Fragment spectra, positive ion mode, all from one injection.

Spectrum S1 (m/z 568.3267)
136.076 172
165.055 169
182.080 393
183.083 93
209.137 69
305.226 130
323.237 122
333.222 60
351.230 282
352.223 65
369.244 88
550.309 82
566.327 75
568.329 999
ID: Ion formula C33H46NO7+; adduct and structure open. Likely class: Steroids and steroid derivatives. tR 246 s.
Annotated peaks: 369.244 = C24H33O3+; 333.222 = C24H29O+; 323.237 = C23H31O+; 305.226 = C23H29+; 165.055 = C9H9O3+; 136.076 = C8H10NO+

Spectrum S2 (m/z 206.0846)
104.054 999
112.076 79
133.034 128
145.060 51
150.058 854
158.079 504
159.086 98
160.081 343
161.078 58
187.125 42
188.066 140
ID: C8H15NO3S, [M+H]+, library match (level 2). SMILES CCC(=O)NC(CCSC)C(=O)O. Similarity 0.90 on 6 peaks. tR 144 s.
Annotated peaks: 150.058 = C5H12NO2S+ (piece *NC(CCSC)C(=O)O); 112.076 = C6H10NO+; 104.054 = C4H10NS+

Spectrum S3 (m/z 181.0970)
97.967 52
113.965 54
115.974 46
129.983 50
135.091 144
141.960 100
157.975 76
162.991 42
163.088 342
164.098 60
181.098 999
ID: Ion formula C9H13N2O2+; adduct and structure open. tR 48 s.
Annotated peaks: 181.098 = precursor; 163.088 = C9H11N2O+; 135.091 = C8H11N2+

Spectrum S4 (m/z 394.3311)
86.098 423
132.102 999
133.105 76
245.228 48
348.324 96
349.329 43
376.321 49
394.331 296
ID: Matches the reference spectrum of FA 18:2 amide of leucine: C24H43NO3, ion [M+H]+. Class: N-acyl amide. tR 437 s.
Annotated peaks: 394.331 = precursor; 245.228 = C18H29+; 132.102 = C6H14NO2+

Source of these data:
Organism: Homo sapiens
Acquired on: maXis
Study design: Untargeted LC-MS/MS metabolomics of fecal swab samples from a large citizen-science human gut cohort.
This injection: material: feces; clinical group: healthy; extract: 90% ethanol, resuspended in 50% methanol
Data set: AmericanGut3K dataset
Keywords: Fecal
Repository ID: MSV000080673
